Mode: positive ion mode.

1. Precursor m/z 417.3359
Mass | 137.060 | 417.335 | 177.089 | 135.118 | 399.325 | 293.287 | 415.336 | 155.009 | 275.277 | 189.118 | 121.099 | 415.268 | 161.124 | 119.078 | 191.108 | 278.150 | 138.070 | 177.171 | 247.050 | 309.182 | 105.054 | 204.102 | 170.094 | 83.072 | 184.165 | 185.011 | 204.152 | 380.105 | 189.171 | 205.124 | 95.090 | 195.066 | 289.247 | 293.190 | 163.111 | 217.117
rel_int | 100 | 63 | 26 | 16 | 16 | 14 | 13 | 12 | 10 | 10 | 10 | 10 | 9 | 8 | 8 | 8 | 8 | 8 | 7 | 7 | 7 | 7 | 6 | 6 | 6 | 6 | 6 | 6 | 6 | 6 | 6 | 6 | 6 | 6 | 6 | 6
label | C8H9O2+ | precursor | - | - | C27H43O2+ (H2O lost) | - | - | - | - | - | - | - | - | - | - | - | - | - | - | - | C4H9O3+ | - | - | - | - | - | - | - | - | - | - | - | - | - | C11H15O+ | -
Call: Ion formula C27H45O3+; adduct and structure open. Confidence 0.95. Retention 517 s.

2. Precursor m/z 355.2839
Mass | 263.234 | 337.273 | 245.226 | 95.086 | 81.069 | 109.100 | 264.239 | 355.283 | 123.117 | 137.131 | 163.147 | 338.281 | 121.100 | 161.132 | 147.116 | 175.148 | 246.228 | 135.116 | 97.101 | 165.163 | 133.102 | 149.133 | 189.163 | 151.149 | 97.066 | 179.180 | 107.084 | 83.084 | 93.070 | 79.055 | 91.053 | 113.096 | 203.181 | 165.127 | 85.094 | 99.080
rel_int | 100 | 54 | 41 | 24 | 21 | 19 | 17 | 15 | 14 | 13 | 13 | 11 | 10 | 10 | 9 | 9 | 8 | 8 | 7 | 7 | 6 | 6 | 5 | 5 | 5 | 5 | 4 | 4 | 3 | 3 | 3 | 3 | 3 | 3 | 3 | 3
label | C18H31O+ (C3H8O3 lost) | C21H37O3+ (H2O lost) | C18H29+ | C7H11+ | C6H9+ | C8H13+ | - | precursor | C9H15+ | C10H17+ | C12H19+ | - | C9H13+ | C12H17+ | C11H15+ | C13H19+ | - | C10H15+ | C7H13+ | C12H21+ | C10H13+ | - | C14H21+ | - | - | C13H23+ | C8H11+ | C6H11+ | C7H9+ | C6H7+ | C7H7+ | C7H13O+ | - | - | - | C6H11O+
Call: Lipid MG 18:2 (C21H38O4, [M+H]+), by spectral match. Double-bond position and branching are not determined. (monoacylglycerol). Retention 522 s.

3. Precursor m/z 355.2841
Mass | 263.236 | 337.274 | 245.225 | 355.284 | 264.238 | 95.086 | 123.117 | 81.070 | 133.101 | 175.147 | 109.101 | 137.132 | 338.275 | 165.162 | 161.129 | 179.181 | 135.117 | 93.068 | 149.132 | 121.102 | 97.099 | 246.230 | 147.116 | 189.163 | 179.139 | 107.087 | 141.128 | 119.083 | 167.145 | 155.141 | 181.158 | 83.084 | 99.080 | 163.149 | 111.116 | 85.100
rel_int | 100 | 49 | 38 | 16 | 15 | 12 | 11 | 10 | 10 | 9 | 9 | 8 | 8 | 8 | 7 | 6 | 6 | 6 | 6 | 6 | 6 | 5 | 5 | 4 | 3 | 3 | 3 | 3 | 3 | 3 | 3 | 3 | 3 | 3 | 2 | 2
label | C18H31O+ (C3H8O3 lost) | C21H37O3+ (H2O lost) | C18H29+ | precursor | - | C7H11+ | C9H15+ | C6H9+ | C10H13+ | C13H19+ | C8H13+ | C10H17+ | - | C12H21+ | - | - | C10H15+ | C7H9+ | C11H17+ | - | - | - | C11H15+ | C14H21+ | - | - | - | - | - | - | C12H21O+ | C6H11+ | C6H11O+ | C12H19+ | C8H15+ | -
Call: MG 18:2, C21H38O4, [M+H]+ (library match). Belongs to monoacylglycerol. Retention 524 s.

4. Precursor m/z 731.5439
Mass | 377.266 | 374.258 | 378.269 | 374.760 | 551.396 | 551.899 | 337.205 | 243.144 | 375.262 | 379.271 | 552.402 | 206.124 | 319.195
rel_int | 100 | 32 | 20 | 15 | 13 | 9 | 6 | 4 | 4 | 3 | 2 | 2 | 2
label | - | - | - | - | C32H55O7+ | - | - | - | - | - | - | - | -
Call: Ion formula C42H76NaO8+; adduct and structure open. Confidence 0.99. Retention 524 s.

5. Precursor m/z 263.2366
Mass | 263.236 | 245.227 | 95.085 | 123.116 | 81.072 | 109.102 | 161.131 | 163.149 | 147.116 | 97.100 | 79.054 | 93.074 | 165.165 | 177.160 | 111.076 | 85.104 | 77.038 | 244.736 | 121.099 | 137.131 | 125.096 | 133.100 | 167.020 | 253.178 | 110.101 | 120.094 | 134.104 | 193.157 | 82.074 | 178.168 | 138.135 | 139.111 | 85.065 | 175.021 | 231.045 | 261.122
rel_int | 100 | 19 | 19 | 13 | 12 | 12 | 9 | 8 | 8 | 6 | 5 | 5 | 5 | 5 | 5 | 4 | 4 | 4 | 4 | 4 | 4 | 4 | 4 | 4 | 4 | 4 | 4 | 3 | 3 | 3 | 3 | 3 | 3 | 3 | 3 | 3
label | precursor | C18H29+ (H2O lost) | C7H11+ | C9H15+ | - | C8H13+ | C12H17+ | C12H19+ | C11H15+ | C7H13+ | C6H7+ | - | - | - | - | - | C6H5+ | - | - | C10H17+ | C8H13O+ | C10H13+ | - | - | - | C9H12+• | - | C13H21O+ (C5H10 lost) | - | - | - | C9H15O+ | C5H9O+ | - | - | -
Call: Ion formula C18H31O+; adduct and structure open. Possibly formed in the source. Confidence 1.00. Retention 524 s.

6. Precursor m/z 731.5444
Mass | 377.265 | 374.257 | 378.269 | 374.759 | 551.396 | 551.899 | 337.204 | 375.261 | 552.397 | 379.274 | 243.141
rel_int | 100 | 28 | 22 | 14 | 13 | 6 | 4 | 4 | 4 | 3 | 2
label | - | - | - | - | C32H55O7+ | - | - | - | - | - | -
Call: Ion formula C42H76NaO8+; adduct and structure open. Confidence 0.99. Retention 526 s.

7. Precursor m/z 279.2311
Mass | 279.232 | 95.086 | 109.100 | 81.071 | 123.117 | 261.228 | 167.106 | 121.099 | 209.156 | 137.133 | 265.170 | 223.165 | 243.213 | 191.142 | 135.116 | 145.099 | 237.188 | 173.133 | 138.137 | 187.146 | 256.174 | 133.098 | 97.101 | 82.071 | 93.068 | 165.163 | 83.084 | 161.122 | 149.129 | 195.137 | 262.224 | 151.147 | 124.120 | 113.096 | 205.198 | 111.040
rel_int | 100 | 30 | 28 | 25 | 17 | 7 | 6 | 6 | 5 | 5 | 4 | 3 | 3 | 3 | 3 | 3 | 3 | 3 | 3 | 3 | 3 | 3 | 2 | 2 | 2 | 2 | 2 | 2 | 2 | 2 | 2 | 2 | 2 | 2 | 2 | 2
label | precursor | C7H11+ | C8H13+ | C6H9+ | C9H15+ | - | C10H15O2+ | C9H13+ | - | C10H17+ | - | - | - | C13H19O+ (C5H12O lost) | C10H15+ | C11H13+ | - | - | - | - | - | - | C7H13+ | - | C7H9+ | C12H21+ | C6H11+ | - | - | C12H19O2+ (C6H12 lost) | - | C11H19+ | - | C7H13O+ | - | -
Call: Ion formula C18H31O2+; adduct and structure open. Likely class: Fatty Acyls. Confidence 1.00. Retention 534 s.

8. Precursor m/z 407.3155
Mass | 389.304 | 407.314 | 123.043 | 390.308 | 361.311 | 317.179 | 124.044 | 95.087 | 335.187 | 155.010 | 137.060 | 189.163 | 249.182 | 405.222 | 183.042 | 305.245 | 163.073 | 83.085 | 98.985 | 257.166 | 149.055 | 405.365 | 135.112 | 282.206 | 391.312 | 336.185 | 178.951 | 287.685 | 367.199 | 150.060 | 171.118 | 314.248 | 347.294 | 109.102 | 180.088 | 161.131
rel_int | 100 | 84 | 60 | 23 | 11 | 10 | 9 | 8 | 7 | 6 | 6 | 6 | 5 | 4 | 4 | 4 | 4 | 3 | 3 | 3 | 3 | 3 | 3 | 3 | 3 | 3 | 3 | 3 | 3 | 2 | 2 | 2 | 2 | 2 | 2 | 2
label | C25H41O3+ (H2O lost) | precursor | C7H7O2+ | - | C24H41O2+ (CH2O2 lost) | - | - | - | - | - | C8H9O2+ | C14H21+ | C16H25O2+ | - | - | C20H33O2+ | - | - | - | - | - | - | - | - | - | - | - | - | - | - | - | - | - | - | - | -
Call: Ion C25H43O4+, likely [M+H]+ of C25H42O4; structure open. Confidence 0.95. Retention 539 s.
Ranked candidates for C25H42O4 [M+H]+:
- O=C(O)CCCCCCCCCCCCCCCCCCc1cc(O)cc(O)c1 (in silico) (0.10)
- other (0.90)

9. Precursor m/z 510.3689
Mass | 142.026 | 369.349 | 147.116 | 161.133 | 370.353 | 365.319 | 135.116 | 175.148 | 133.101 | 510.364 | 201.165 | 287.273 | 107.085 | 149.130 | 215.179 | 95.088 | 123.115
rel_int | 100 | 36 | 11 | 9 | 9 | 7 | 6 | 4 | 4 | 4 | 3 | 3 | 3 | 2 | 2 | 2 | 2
label | C2H9NO4P+ | C27H45+ | C11H15+ | - | - | - | C10H15+ | C13H19+ | C10H13+ | precursor | - | C21H35+ | C8H11+ | - | C16H23+ | - | -
Call: C29H52NO4P, [M+H]+: C(CC(C)C)CC(C)C1CCC2C3CC=C4CC(OP(=O)(O)OCCN)CCC4(C)C3CCC12C or an isomer (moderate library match). Retention 540 s.

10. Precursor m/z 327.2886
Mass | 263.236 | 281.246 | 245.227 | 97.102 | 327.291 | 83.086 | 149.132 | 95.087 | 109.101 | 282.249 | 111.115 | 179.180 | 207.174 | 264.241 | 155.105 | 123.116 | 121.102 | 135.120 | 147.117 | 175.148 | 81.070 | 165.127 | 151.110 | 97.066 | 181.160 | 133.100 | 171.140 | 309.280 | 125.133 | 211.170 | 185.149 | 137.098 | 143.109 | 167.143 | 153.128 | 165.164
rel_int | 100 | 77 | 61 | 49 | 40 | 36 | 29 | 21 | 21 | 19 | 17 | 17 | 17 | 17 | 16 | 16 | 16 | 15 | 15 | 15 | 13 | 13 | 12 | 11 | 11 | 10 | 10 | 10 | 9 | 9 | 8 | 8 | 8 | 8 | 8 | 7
label | C18H31O+ (C2H8O2 lost) | C18H33O2+ (C2H6O lost) | C18H29+ (C2H10O3 lost) | C7H13+ | precursor | C6H11+ | C11H17+ | - | C8H13+ | - | - | - | - | - | C9H15O2+ | C9H15+ | C9H13+ | - | C11H15+ | C13H19+ | C6H9+ | C11H17O+ | C10H15O+ | - | - | C10H13+ | - | - | C9H17+ | - | - | - | - | C11H19O+ | - | C12H21+
Call: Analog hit: FA 18:2 ethyl ester | [M+H]+ | delta +18.0106 | +H2O. 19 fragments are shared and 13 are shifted. Ion formula C20H39O3+. Reads as water added: a hydrated form, or a less dehydrated ion of the same compound. The link is tentative. Retention 558 s.

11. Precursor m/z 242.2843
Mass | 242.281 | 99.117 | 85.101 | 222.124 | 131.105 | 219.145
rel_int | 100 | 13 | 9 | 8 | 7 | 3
label | precursor | C7H15+ | C6H13+ | - | - | -
Call: Ion formula C16H36N+; adduct and structure open. Likely class: Organonitrogen compounds. Confidence 1.00. Retention 559 s.

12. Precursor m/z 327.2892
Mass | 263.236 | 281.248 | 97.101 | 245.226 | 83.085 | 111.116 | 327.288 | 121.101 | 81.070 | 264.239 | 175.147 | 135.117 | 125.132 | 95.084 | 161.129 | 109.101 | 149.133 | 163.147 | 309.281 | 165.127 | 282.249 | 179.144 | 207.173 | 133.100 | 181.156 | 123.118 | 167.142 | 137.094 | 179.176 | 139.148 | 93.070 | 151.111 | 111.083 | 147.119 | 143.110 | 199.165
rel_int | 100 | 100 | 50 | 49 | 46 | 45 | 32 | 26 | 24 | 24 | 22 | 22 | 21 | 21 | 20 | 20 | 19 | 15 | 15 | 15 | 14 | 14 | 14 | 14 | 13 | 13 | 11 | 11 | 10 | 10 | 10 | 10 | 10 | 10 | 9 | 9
label | C18H31O+ (C2H8O2 lost) | C18H33O2+ (C2H6O lost) | C7H13+ | C18H29+ (C2H10O3 lost) | C6H11+ | C8H15+ | precursor | C9H13+ | C6H9+ | - | C13H19+ | C10H15+ | C9H17+ | C7H11+ | - | C8H13+ | C11H17+ | C12H19+ | - | C11H17O+ | - | C12H19O+ | - | C10H13+ | - | - | C11H19O+ | - | - | - | C7H9+ | C10H15O+ | - | - | - | -
Call: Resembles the [M+H]+ spectrum of FA 18:2 ethyl ester (m/z 309.2788); the precursor differs by +H2O. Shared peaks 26, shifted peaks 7. That gives C20H39O3+. Reads as water added: a hydrated form, or a less dehydrated ion of the same compound. The link is tentative. Retention 560 s.

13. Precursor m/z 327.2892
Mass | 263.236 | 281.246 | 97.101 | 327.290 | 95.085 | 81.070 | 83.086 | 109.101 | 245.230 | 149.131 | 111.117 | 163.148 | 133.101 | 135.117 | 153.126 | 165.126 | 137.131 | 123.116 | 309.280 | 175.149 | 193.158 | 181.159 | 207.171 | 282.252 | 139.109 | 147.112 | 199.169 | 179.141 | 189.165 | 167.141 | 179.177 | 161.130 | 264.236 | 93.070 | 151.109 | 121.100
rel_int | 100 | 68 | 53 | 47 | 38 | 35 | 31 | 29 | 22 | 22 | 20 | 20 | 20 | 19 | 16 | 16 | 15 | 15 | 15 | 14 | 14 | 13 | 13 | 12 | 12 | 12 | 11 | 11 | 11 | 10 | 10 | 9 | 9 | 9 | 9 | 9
label | C18H31O+ (C2H8O2 lost) | C18H33O2+ (C2H6O lost) | C7H13+ | precursor | C7H11+ | C6H9+ | C6H11+ | C8H13+ | - | C11H17+ | C8H15+ | C12H19+ | C10H13+ | C10H15+ | C10H17O+ | C11H17O+ | C10H17+ | C9H15+ | - | C13H19+ | - | C12H21O+ | - | - | - | - | C12H23O2+ | C12H19O+ | - | - | - | - | - | C7H9+ | - | C9H13+
Call: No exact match. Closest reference: FA 18:2 ethyl ester ([M+H]+ 309.2788), shifted by +18.0106 (+H2O). 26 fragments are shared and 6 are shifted. That gives C20H39O3+. Treat the relationship as a lead only. Retention 562 s.

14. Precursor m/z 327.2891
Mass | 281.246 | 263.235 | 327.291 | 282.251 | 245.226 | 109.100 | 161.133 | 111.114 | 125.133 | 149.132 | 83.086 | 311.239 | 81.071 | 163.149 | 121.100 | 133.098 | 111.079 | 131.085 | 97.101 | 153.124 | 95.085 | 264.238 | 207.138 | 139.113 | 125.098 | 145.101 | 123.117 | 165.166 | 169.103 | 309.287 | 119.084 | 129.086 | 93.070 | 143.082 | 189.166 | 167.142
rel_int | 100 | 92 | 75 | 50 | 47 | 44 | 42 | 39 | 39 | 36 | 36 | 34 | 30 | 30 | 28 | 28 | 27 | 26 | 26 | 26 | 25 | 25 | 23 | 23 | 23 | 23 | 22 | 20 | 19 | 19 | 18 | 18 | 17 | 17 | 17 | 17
label | C18H33O2+ (C2H6O lost) | C18H31O+ (C2H8O2 lost) | precursor | - | C18H29+ (C2H10O3 lost) | C8H13+ | - | - | - | C11H17+ | C6H11+ | - | - | C12H19+ | C9H13+ | - | C7H11O+ | C10H11+ | C7H13+ | - | C7H11+ | - | - | - | - | C11H13+ | C9H15+ | - | - | - | C9H11+ | - | C7H9+ | - | - | C11H19O+
Call: Ion formula C20H39O3+; adduct and structure open. Likely class: Fatty Acyls. Confidence 0.94. Retention 563 s.

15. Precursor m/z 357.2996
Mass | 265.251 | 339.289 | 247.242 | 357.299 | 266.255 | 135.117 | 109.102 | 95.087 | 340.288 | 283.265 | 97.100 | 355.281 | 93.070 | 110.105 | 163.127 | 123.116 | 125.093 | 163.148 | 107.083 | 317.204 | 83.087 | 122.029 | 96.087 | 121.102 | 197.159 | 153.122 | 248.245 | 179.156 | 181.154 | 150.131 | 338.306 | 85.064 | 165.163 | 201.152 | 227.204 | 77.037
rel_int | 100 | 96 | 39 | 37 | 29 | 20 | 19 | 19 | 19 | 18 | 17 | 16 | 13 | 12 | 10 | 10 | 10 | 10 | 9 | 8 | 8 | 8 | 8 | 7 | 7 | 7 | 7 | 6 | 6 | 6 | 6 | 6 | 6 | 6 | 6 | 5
label | C18H33O+ (C3H8O3 lost) | C21H39O3+ (H2O lost) | C18H31+ | precursor | - | C10H15+ | C8H13+ | - | - | - | C7H13+ | - | C7H9+ | - | - | C9H15+ | - | C12H19+ | - | - | - | - | - | C9H13+ | - | - | - | - | - | - | - | C5H9O+ | C12H21+ | - | - | -
Call: Tentative: MG 18:1 (C21H40O4, [M+H]+). The chain is known only by its carbons and double bonds. Class: monoacylglycerol. Retention 563 s.

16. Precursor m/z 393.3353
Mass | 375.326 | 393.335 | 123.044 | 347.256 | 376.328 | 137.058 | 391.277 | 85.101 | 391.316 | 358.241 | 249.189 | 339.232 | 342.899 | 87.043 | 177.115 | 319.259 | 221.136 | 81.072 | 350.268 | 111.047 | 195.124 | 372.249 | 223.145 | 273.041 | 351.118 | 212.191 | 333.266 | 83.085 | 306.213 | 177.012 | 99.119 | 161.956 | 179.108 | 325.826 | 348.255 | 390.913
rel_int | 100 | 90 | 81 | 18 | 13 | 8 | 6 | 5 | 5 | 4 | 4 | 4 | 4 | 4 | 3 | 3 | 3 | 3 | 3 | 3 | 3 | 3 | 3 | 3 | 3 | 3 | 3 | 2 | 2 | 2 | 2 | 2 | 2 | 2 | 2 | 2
label | C25H43O2+ (H2O lost) | precursor | C7H7O2+ | - | - | C8H9O2+ | - | C6H13+ | - | - | - | - | - | - | - | - | - | - | - | - | - | - | - | - | - | - | - | - | - | - | - | - | - | - | - | -
Call: Ion C25H45O3+, likely [M+H]+ of C25H44O3; structure open. Confidence 0.90. Retention 563 s.

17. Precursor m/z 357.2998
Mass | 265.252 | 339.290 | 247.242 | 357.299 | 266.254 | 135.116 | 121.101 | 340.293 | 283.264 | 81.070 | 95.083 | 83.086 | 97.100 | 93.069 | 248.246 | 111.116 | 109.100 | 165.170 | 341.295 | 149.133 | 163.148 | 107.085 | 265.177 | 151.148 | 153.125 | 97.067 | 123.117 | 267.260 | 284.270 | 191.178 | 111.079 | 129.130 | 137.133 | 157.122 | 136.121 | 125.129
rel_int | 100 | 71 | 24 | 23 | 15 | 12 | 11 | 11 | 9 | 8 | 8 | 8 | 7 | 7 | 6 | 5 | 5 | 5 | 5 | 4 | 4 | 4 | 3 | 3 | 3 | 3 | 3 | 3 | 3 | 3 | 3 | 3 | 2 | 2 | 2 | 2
label | C18H33O+ (C3H8O3 lost) | C21H39O3+ (H2O lost) | C18H31+ | precursor | - | C10H15+ | C9H13+ | - | C18H35O2+ (C3H6O2 lost) | C6H9+ | - | C6H11+ | C7H13+ | C7H9+ | - | C8H15+ | C8H13+ | - | - | C11H17+ | C12H19+ | C8H11+ | - | C11H19+ | - | - | C9H15+ | - | - | C14H23+ | - | - | C10H17+ | - | - | -
Call: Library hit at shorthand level: MG 18:1 | C21H40O4 | [M+H]+. Belongs to monoacylglycerol. Retention 564 s.

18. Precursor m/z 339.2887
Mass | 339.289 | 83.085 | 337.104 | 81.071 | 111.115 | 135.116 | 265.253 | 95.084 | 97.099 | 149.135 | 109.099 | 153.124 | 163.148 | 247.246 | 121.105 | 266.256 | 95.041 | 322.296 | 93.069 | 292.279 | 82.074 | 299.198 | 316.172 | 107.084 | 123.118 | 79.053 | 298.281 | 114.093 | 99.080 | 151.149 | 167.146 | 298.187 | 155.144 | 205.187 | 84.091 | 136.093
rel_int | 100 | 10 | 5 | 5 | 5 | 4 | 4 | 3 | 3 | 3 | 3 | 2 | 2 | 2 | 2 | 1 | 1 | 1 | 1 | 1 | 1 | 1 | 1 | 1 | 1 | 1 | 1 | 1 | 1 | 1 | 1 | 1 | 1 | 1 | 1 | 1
label | precursor | C6H11+ | - | C6H9+ | C8H15+ | C10H15+ | C18H33O+ (C3H6O2 lost) | C7H11+ | - | - | - | - | C12H19+ | - | - | - | - | - | C7H9+ | - | - | - | - | - | - | C6H7+ | - | - | C6H11O+ | - | - | - | - | - | - | -
Call: Ion formula C21H39O3+; adduct and structure open. Confidence 0.99. Retention 565 s.

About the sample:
Organism: Mus musculus
Acquired on: maXis
Run details: material: feces
Data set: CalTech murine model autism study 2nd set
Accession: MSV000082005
